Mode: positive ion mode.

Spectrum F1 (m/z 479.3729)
81.069|72(C6H9+) 123.115|78(C9H15+) 137.132|53(C10H17+) 149.095|85(C10H13O+) 165.090|1000(C10H13O2+) 166.093|94 177.089|91(C11H13O2+) 191.104|84 203.106|101(C13H15O2+) 205.123|242(C13H17O2+) 219.136|53(C14H19O2+) 231.137|120(C15H19O2+) 339.290|127(C21H39O3+) 425.340|769(C29H45O2+ (loss of 3 H2O)) 426.344|181 443.352|567(C29H47O3+ (loss of 2 H2O)) 444.355|222 461.363|57(C29H49O4+ (loss of H2O))
Call: Ion C29H51O5+, likely [M+H]+ of C29H50O5; structure open. It comes off at 361 s.
Possible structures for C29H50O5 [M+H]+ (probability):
Cc1c(C)c2c(c(C)c1O)CCC(C)(CCCC(C)CCCC(C)(O)CCC(O)C(C)(C)O)O2 (29%)
Cc1c(C)c2c(c(C)c1O)CCC(C)(CCCC(CO)CCCC(CO)CCCC(C)CO)O2 (7%)
CCC(O)C(O)CCC(C)(O)CCCC(C)CCCC1(C)CCc2c(C)c(O)c(C)c(C)c2O1 (6%)
not listed (58%)

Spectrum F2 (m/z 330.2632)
76.039|895(C2H6NO2+) 83.086|143(C6H11+) 93.069|76(C7H9+) 95.083|129 121.101|176(C9H13+) 135.119|135 137.131|48(C10H17+) 139.147|44(C10H19+) 149.131|45(C11H17+) 151.147|36(C11H19+) 163.145|38 219.210|174(C16H27+) 237.220|167(C16H29O+ (loss of C2H7NO3)) 266.245|58(C17H32NO+ (loss of CH2O2 + H2O)) 312.203|59 312.253|1000(C18H34NO3+ (loss of H2O)) 313.257|200 330.261|356(precursor)
Call: C18H35NO4, seen as [M+H]+. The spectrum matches 3-hydroxyhexadecanoyl glycine, CCCCCCCCCCCCCC(O)CC(=O)NCC(=O)O (MSI level 2). Chain, branch and double-bond positions are not determined. Compound class: Organic acids and derivatives > Carboxylic acids and derivatives. It comes off at 362 s.

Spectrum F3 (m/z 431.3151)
121.100|42(C9H13+) 145.101|46(C11H13+) 147.116|73(C11H15+) 157.100|98(C12H13+) 159.117|52(C12H15+) 175.111|43(C12H15O+) 197.131|43(C15H17+) 253.194|346(C19H25+) 254.197|67 255.206|36 271.204|704(C19H27O+) 272.208|164 273.220|42(C19H29O+) 355.262|81(C24H35O2+ (loss of C3H8O2)) 413.305|657(C27H41O3+ (loss of H2O)) 414.309|138 429.299|65 431.315|1000(precursor)
Call: Ion formula C27H43O4+; adduct and structure open. Class: Steroids and steroid derivatives. It comes off at 362 s.

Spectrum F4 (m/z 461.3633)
81.069|87(C6H9+) 109.100|112(C8H13+) 123.115|56(C9H15+) 147.118|64 165.090|1000(C10H13O2+) 166.093|136 177.090|74(C11H13O2+) 203.105|61(C13H15O2+) 203.142|61(C14H19O+) 203.180|57(C15H23+) 205.121|186(C13H17O2+) 219.140|60 231.138|144(C15H19O2+) 315.231|62(C21H31O2+) 425.341|607(C29H45O2+ (loss of 2 H2O)) 426.345|118 443.351|337(C29H47O3+ (loss of H2O)) 444.353|58
Call: Best ion formula, uncertain: C29H49O4+. It comes off at 361 s.

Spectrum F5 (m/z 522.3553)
86.096|45(C5H12N+) 104.106|274(C5H14NO+) 124.999|69(C2H6O4P+) 133.099|41(C10H13+) 147.114|34 184.072|817(C5H15NO4P+) 185.076|75 203.178|300(C15H23+) 204.180|71 339.291|37 353.306|52 403.243|30 405.222|49 443.264|92 463.266|44 465.246|62 504.344|36(C26H51NO6P+ (loss of H2O)) 522.355|1000(precursor)
Call: Level 3: LPC 18:1 | C26H52NO7P | [M+H]+. It comes off at 360 s.

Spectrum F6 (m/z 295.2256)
79.053|65 81.070|107(C6H9+) 93.070|99(C7H9+) 95.085|78(C7H11+) 99.080|194(C6H11O+) 105.070|53(C8H9+) 107.086|64(C8H11+) 121.100|103(C9H13+) 135.116|193(C10H15+) 149.133|54 151.113|69 161.132|59(C12H17+) 179.141|1000(C12H19O+) 180.144|128 259.202|55 277.215|993(C18H29O2+ (loss of H2O)) 278.219|211 295.223|71(precursor)
Call: FA 18:3;O, C18H30O3, [M+H]+ (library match). It comes off at 361 s.

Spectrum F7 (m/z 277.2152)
79.054|112(C6H7+) 81.069|81(C6H9+) 91.053|119(C7H7+) 93.070|90(C7H9+) 99.080|457(C6H11O+) 105.068|78(C8H9+) 113.057|60 119.083|96 121.099|292(C9H13+) 133.103|150 135.120|262 151.113|124 159.116|90(C12H15+) 179.141|372(C12H19O+ (loss of C6H10O)) 199.146|101(C15H19+ (loss of C3H10O2)) 221.152|119(C14H21O2+ (loss of C4H8)) 236.170|112 277.213|1000(precursor)
Call: Ion formula C18H29O2+; adduct and structure open. It comes off at 360 s.

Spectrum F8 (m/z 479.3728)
81.070|43(C6H9+) 109.100|50(C8H13+) 137.131|54(C10H17+) 165.090|646(C10H13O2+) 166.095|81 177.089|69(C11H13O2+) 191.104|43 205.120|141(C13H17O2+) 217.121|46(C14H17O2+) 231.135|65(C15H19O2+) 339.289|268(C21H39O3+) 340.293|67 425.342|1000(C29H45O2+ (loss of 3 H2O)) 426.345|286 427.347|57 443.352|303(C29H47O3+ (loss of 2 H2O)) 444.356|72 462.298|70
Call: Ion C29H51O5+, likely [M+H]+ of C29H50O5; structure open. Class: Prenol lipids. It comes off at 358 s.
Possible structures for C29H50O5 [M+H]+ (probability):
Cc1c(C)c2c(c(C)c1O)CCC(C)(CCCC(C)CCCC(C)(O)CCC(O)C(C)(C)O)O2 (29%)
Cc1c(C)c2c(c(C)c1O)CCC(C)(CCCC(CO)CCCC(CO)CCCC(C)CO)O2 (7%)
CCC(O)C(O)CCC(C)(O)CCCC(C)CCCC1(C)CCc2c(C)c(O)c(C)c(C)c2O1 (6%)
not listed (58%)

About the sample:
Organism or sample type: Homo sapiens
Acquired on: maXis
Study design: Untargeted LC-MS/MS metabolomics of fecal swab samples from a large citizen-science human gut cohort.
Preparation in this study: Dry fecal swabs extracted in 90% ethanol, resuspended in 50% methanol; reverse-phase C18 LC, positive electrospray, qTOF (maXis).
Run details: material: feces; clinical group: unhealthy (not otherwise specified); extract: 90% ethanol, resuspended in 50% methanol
Project: AmericanGut3K dataset
